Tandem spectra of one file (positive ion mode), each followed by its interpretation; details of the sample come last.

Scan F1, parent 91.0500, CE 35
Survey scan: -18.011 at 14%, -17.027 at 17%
- Very strong (> 50 %): 91.0498 [C2H7N2O2+ (precursor)], 73.0393 [C2H5N2O+]
- Strong (15–50 %): 91.0538, 47.0125 [CH3O2+], 45.0445
- Medium (4–15 %): 75.0190, 65.0384
Interpretation: Ion C2H7N2O2+, likely [M+H]+ of C2H6N2O2; structure open. Confidence 0.95. Retention 430 s.
Possible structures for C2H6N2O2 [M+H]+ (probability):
- 2-hydrazinylacetic acid, NNCC(=O)O, p=0.10
- 2,2-dihydroxyethanimidamide, N=C(N)C(O)O, p=0.04
- something else, p=0.86

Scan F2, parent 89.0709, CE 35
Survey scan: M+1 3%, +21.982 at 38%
- Very strong (> 50 %): 89.0706 [C3H9N2O+ (precursor)], 43.0289
- Strong (15–50 %): 72.0441 [C3H6NO+], 45.0333 [C2H5O+], 44.0493 [C2H6N+]
- Medium (4–15 %): 71.0601 [C3H7N2+], 54.0336 [C3H4N+], 45.0445, 42.0337 [C2H4N+]
- Weak (≤ 4 %): 71.9797
Interpretation: Ion C3H9N2O+, likely [M+H]+ of C3H8N2O; structure open. Confidence 0.97. Retention 382 s.
Possible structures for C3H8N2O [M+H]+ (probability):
- 2-hydroxypropanimidamide, CC(O)C(=N)N, p=0.22
- alaninamide, CC(N)C(N)=O, p=0.04
- something else, p=0.74

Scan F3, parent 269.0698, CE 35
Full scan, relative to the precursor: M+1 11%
- Very strong (> 50 %): 269.0697 [C10H13N4O3S+ (precursor)], 181.0537 [C7H9N4S+], 154.0429 [C6H8N3S+], 56.0492 [C3H6N+]
- Strong (15–50 %): 198.0320 [C7H8N3O2S+], 166.0067 [C6H4N3OS+], 137.0162 [C6H5N2S+], 127.0319 [C5H7N2S+], 126.0116 [C4H4N3S+], 116.0703 [C5H10NO2+], 112.0213 [C5H6NS+], 104.9920, 102.0548 [C4H8NO2+], 95.0600 [C5H7N2+], 88.0753 [C4H10NO+], 84.0440 [C4H6NO+], 60.0443 [C2H6NO+]
- Medium (4–15 %): 174.2050, 153.0145, 148.1949, 123.0549 [C6H7N2O+], 78.0340 [C5H4N+]
Interpretation: Ion C10H13N4O3S+, likely [M+H]+ of C10H12N4O3S; structure open. Confidence 0.93. Retention 429 s.

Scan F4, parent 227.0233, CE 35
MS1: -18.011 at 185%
- Very strong (> 50 %): 183.0329 [C6H7N4OS+], 126.0116 [C4H4N3S+]
- Strong (15–50 %): 166.0303 [C6H6N4S+•], 142.0066 [C4H4N3OS+], 138.0117 [C5H4N3S+], 128.0273 [C4H6N3S+], 125.0037 [C4H3N3S+•], 124.0500 [C5H6N3O+], 124.0087 [C5H4N2S+•], 86.0233 [C3H4NO2+], 81.0695, 57.0697
- Medium (4–15 %): 227.0236 [C7H7N4O3S+ (precursor)], 182.0256 [C6H6N4OS+•], 113.0165 [C4H5N2S+], 101.0166 [C3H5N2S+], 97.0392 [C4H5N2O+], 71.9900 [C2H2NS+], 69.0697, 69.0444 [C3H5N2+], 67.0539 [C5H7+], 43.0176 [C2H3O+]
Interpretation: Tentative composition C7H7N4O3S+. Confidence 0.77. Retention 392 s.

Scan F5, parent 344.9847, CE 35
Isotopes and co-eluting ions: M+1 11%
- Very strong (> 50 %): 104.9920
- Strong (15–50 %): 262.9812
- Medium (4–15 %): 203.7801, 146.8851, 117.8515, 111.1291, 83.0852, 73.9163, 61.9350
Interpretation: Not annotated. Retention 459 s.

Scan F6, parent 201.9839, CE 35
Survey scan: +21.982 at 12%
- Very strong (> 50 %): 120.0109 [C3H6NO2S+], 74.0056 [C2H4NS+]
- Medium (4–15 %): 142.1585, 92.0160 [C2H6NOS+], 76.0213, 58.9947, 47.9900
- Weak (≤ 4 %): 122.0269, 102.0910, 73.0282 [C3H5O2+], 55.0177 [C3H3O+], 44.0493
Interpretation: C3H7NO5S2, [M+H]+: Cysteine-S-sulfate or an isomer (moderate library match). S(=O)(=O)(O)SCC(N)C(=O)O. Retention 459 s.

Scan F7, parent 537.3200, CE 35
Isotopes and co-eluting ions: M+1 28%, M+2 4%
- Very strong (> 50 %): 126.0215 [C2H8NO3S+], 85.0281 [C4H5O2+]
- Strong (15–50 %): 537.3193 [C25H49N2O8S+ (precursor)], 412.3054 [C23H42NO5+], 287.2212 [C16H31O4+], 269.0990 [C17H17OS+], 144.1015 [C7H14NO2+], 60.0805 [C3H10N+]
- Medium (4–15 %): 411.3205 [C23H43N2O4+], 358.2041 [C18H32NO4S+], 282.2785 [C18H36NO+], 269.2105 [C16H29O3+], 223.2053 [C15H27O+], 205.1945 [C15H25+], 162.1121 [C7H16NO3+], 135.1164 [C10H15+], 123.1163 [C9H15+], 121.1009 [C9H13+], 109.1008 [C8H13+], 95.0852 [C7H11+], 83.0854 [C6H11+], 81.0697 [C6H9+]
Interpretation: Ion C25H49N2O8S+, likely [M+H]+ of C25H48N2O8S; structure open. Confidence 0.96. Retention 381 s.
Possible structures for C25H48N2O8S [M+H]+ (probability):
- C[N+](C)(C)CC(CC(=O)[O-])OC(=O)CCCCCCCCCCCCCCC(=O)NCCS(=O)(=O)O (in silico), p=0.21
- something else, p=0.79

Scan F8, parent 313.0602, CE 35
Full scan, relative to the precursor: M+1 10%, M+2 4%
- Very strong (> 50 %): 126.0116 [C4H4N3S+]
- Strong (15–50 %): 209.0121 [C7H5N4O2S+], 183.0330 [C6H7N4OS+], 166.0302 [C6H6N4S+•], 144.0221 [C4H6N3OS+], 127.0193 [C4H5N3S+•], 125.0038 [C4H3N3S+•]
- Medium (4–15 %): 227.0227 [C7H7N4O3S+], 210.0198, 156.0220 [C5H6N3OS+], 153.0224 [C5H5N4S+], 152.0271 [C6H6N3S+], 142.0065 [C4H4N3OS+], 138.9955 [C5H3N2OS+], 138.0115 [C5H4N3S+], 124.0501 [C5H6N3O+], 124.0085, 116.0272 [C3H6N3S+], 113.0163 [C4H5N2S+], 99.0007 [C3H3N2S+], 95.0236 [C4H3N2O+], 56.0128 [C2H2NO+]
Interpretation: Level 4: C11H13N4O5S+. Retention 396 s.

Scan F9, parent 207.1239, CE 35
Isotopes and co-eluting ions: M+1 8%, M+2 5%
- Very strong (> 50 %): 83.0601 [C4H7N2+]
- Strong (15–50 %): 165.1130 [C8H13N4+], 148.0866 [C8H10N3+], 124.0864 [C6H10N3+], 66.0335 [C4H4N+], 42.0336 [C2H4N+]
- Medium (4–15 %): 197.0746, 167.1429, 166.0970 [C8H12N3O+], 146.8428, 84.0440 [C4H6NO+], 80.9488, 75.9619, 65.9452, 60.9543, 59.9085, 59.0601 [C2H7N2+], 55.0220, 44.0555, 43.0177 [C2H3O+]
Interpretation: The ion is C10H15N4O+. Confidence 0.93. Retention 384 s.

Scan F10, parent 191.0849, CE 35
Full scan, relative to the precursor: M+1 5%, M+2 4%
- Very strong (> 50 %): 61.0104 [C2H5S+], 56.0492 [C3H6N+]
- Strong (15–50 %): 104.0524 [C4H10NS+], 42.0337 [C2H4N+]
- Medium (4–15 %): 148.1115, 136.9621, 135.0437, 133.0313 [C5H9O2S+], 107.9909, 98.0595 [C5H8NO+], 97.0756 [C5H9N2+], 87.0259 [C4H7S+], 59.0602 [C2H7N2+], 44.0030
- Weak (≤ 4 %): 80.0440, 71.0924, 68.0493, 48.9367
Interpretation: Ion C7H15N2O2S+, likely [M+H]+ of C7H14N2O2S; structure open. Confidence 0.99. Retention 384 s.
Possible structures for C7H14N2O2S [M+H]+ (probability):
- 2-(1-aminoethylideneamino)-4-methylsulfanylbutanoic acid, CSCCC(N=C(C)N)C(=O)O, p=0.38
- something else, p=0.62

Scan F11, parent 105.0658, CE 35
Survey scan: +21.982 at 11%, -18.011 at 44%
- Very strong (> 50 %): 87.0549 [C3H7N2O+], 61.0281 [C2H5O2+], 60.0805, 45.0446, 43.0177 [C2H3O+]
- Strong (15–50 %): 105.0656 [C3H9N2O2+ (precursor)], 61.0839, 58.0649, 45.0333 [C2H5O+]
- Medium (4–15 %): 105.0693, 65.9615, 60.0441 [C2H6NO+], 59.9204, 46.0367, 44.0493 [C2H6N+]
Interpretation: Ion C3H9N2O2+, likely [M+H]+ of C3H8N2O2; structure open. Confidence 0.90. Retention 378 s.
Possible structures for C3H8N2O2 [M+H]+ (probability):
- 3-hydrazinylpropanoic acid, NNCCC(=O)O, p=0.07
- CN=NC(C)(O)O (in silico), p=0.07
- something else, p=0.86

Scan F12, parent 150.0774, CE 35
- Very strong (> 50 %): 61.0104, 56.0492 [C3H6N+]
- Strong (15–50 %): 104.0524
- Medium (4–15 %): 150.0769 [C6H8N5+ (precursor)], 133.0313, 102.0545, 87.0259, 74.0597, 74.0233
- Weak (≤ 4 %): 44.9791
Interpretation: The ion is C6H8N5+. Possibly formed in the source. Confidence 0.94. Retention 422 s.

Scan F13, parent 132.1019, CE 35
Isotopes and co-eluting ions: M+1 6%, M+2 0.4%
- Very strong (> 50 %): 86.0961 [C5H12N+]
- Strong (15–50 %): 44.0493 [C2H6N+]
- Medium (4–15 %): 43.0540 [C3H7+], 42.0336 [C2H4N+], 41.0384 [C3H5+]
Interpretation: The ion is C6H14NO2+. Class: Carboxylic acids and derivatives. Confidence 1.00. Retention 398 s.

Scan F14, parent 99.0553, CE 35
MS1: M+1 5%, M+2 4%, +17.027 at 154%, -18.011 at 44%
- Very strong (> 50 %): 99.0549 [C4H7N2O+ (precursor)]
- Strong (15–50 %): 82.0284 [C4H4NO+], 71.0601 [C3H7N2+], 55.0176 [C3H3O+], 54.0336 [C3H4N+]
- Medium (4–15 %): 42.0336 [C2H4N+], 40.9611
- Weak (≤ 4 %): 72.0440 [C3H6NO+], 65.0148, 59.9670, 50.9178, 44.0527, 44.0129 [CH2NO+], 43.0289, 43.0177 [C2H3O+]
Interpretation: The ion is C4H7N2O+. Confidence 1.00. Retention 425 s.

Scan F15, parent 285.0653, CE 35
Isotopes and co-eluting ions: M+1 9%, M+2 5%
- Very strong (> 50 %): 126.0115 [C4H4N3S+]
- Strong (15–50 %): 199.0277 [C6H7N4O2S+], 171.0328 [C5H7N4OS+], 142.0064 [C4H4N3OS+], 125.0037 [C4H3N3S+•], 59.0488 [C3H7O+]
- Medium (4–15 %): 181.0173 [C6H5N4OS+], 144.0222 [C4H6N3OS+], 128.0272 [C4H6N3S+], 87.0436 [C4H7O2+]
- Weak (≤ 4 %): 285.0643 [C10H13N4O4S+ (precursor)], 200.0490, 114.0116
Interpretation: Ion C10H13N4O4S+, likely [M+H]+ of C10H12N4O4S; structure open. Confidence 0.77. Retention 392 s.

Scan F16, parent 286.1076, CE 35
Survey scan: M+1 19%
- Very strong (> 50 %): 119.0726 [C8H9N+•]
- Strong (15–50 %): 240.1014 [C15H14NO2+], 223.0749 [C15H11O2+]
- Medium (4–15 %): 227.0697 [C14H11O3+], 199.0748 [C13H11O2+], 195.0800 [C14H11O+], 118.0648 [C8H8N+], 91.0539 [C7H7+]
- Weak (≤ 4 %): 269.0804, 181.0650, 167.0852, 153.0699, 148.0516, 131.0489, 105.0333, 95.0488
Interpretation: Ion C16H16NO4+, likely [M+H]+ of C16H15NO4; structure open. Confidence 0.82. Retention 403 s.
Possible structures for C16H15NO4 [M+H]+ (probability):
- NC(Cc1ccc(Oc2ccc(C=O)cc2)cc1)C(=O)O (in silico), p=0.18
- something else, p=0.82

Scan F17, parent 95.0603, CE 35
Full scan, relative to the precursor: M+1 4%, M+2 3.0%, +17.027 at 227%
- Very strong (> 50 %): 95.0600 [C5H7N2+ (precursor)]
- Strong (15–50 %): 68.0492 [C4H6N+], 41.0384 [C3H5+]
- Medium (4–15 %): 67.0539, 54.0336 [C3H4N+], 42.0336 [C2H4N+]
- Weak (≤ 4 %): 67.0413, 55.0540 [C4H7+]
Interpretation: The ion is C5H7N2+. Confidence 1.00. Retention 432 s.

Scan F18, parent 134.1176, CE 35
- Very strong (> 50 %): 134.1172 [C6H16NO2+ (precursor)], 72.0805 [C4H10N+]
- Strong (15–50 %): 90.0910 [C4H12NO+], 86.0961 [C5H12N+], 58.0648 [C3H8N+], 45.0333 [C2H5O+]
- Medium (4–15 %): 88.0754 [C4H10NO+], 74.0084, 70.0649 [C4H8N+], 52.8991, 42.0337 [C2H4N+], 41.0646, 40.0270
Interpretation: The ion is C6H16NO2+. Confidence 1.00. Retention 378 s.
Possible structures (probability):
- bis(2-hydroxyethyl)-dimethylazanium, C[N+](C)(CCO)CCO as [M]+, p=0.25
- diethyl-hydroxy-(2-hydroxyethyl)azanium, CC[N+](O)(CC)CCO as [M]+, p=0.11
- Ethyl diethanolamine, CCN(CCO)CCO as [M]+, p=0.04
- something else, p=0.60

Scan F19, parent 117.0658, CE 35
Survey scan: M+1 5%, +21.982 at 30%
- Very strong (> 50 %): 42.0336 [C2H4N+]
- Strong (15–50 %): 76.0390 [C2H6NO2+], 71.0601 [C3H7N2+]
- Medium (4–15 %): 117.0654 [C4H9N2O2+ (precursor)], 100.0389 [C4H6NO2+], 72.0440 [C3H6NO+]
Interpretation: Ion C4H9N2O2+, likely [M+H]+ of C4H8N2O2; structure open. Confidence 0.99. Retention 462 s.
Possible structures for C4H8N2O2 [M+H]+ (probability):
- 2-(1-aminoethylideneamino)acetic acid, CC(N)=NCC(=O)O, p=0.47
- something else, p=0.53

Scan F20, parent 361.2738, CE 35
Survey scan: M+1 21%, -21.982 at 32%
- Very strong (> 50 %): 119.0853 [C9H11+], 105.0695 [C8H9+], 95.0851 [C7H11+], 93.0695 [C7H9+], 91.0540 [C7H7+], 81.0696 [C6H9+], 79.0540 [C6H7+], 69.0695 [C5H9+], 67.0539 [C5H7+]
- Strong (15–50 %): 339.2136, 313.7736, 301.8114, 237.0371, 229.9407, 213.0649
Interpretation: The ion is C23H37O3+. Confidence 1.00. Retention 369 s.

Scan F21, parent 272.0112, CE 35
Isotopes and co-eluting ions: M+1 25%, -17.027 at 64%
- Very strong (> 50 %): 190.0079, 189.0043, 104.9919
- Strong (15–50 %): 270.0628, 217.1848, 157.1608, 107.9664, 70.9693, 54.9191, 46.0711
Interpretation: Not annotated. Retention 451 s.

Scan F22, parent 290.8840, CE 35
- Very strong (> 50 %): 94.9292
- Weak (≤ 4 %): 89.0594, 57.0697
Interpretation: Unknown. Retention 416 s.

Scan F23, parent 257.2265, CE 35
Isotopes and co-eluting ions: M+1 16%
- Very strong (> 50 %): 257.2259 [C19H29+ (precursor)], 161.1321 [C12H17+], 147.1166 [C11H15+], 109.1009 [C8H13+], 105.0695 [C8H9+], 95.0852 [C7H11+], 81.0695 [C6H9+]
- Strong (15–50 %): 149.1320 [C11H17+], 135.1163 [C10H15+], 133.1006 [C10H13+], 121.1009 [C9H13+], 119.0851 [C9H11+], 107.0851 [C8H11+], 93.0695 [C7H9+], 91.0538 [C7H7+], 83.0852 [C6H11+], 79.0540 [C6H7+], 67.0540 [C5H7+], 56.9759, 55.0541 [C4H7+]
- Medium (4–15 %): 241.9854, 214.0760
Interpretation: The ion is C19H29+. Confidence 1.00. Retention 385 s.
Possible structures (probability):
- Androstane-3,17-diol, CC12CCC3C(CCC4CC(O)CCC43C)C1CCC2O as [M+H-2H2O]+, p=0.16
- CC12CCCC1C1CC=C3CC(O)CCC3(C)C1CC2 as [M+H-H2O]+, p=0.09
- CC12CCCC=C1CCC1C2CCC2(C)C(O)CCC12 as [M+H-H2O]+, p=0.09
- something else, p=0.66

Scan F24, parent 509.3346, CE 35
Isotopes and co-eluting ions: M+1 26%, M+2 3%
- Very strong (> 50 %): 184.0732 [C5H15NO4P+]
- Medium (4–15 %): 124.9996 [C2H6O4P+], 86.0962 [C5H12N+]
Interpretation: The ion is C24H50N2O7P+. Confidence 0.95. Retention 371 s.
Possible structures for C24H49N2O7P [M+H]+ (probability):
- CCCCCCCCCCCCCCCC(=O)NC(COP(=O)([O-])OCC[N+](C)(C)C)C(=O)O, p=0.14
- something else, p=0.86

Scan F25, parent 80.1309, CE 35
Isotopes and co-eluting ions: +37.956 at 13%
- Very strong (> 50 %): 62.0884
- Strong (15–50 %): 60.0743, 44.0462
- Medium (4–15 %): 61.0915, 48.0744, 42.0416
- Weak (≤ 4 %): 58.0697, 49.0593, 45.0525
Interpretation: Unknown. Retention 444 s.

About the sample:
Organism or sample type: Homo sapiens
MS platform: Thermo Orbitrap Fusion Lumos Tribrid
This injection: method: HILIC positive; clinical group: leukemia, long-term responder to CD19 CAR T therapy; time: day 28 after CAR T infusion; material: bone marrow serum; treatment: CD19 CAR T cell therapy; sample source: Bone marrow serum
Dataset: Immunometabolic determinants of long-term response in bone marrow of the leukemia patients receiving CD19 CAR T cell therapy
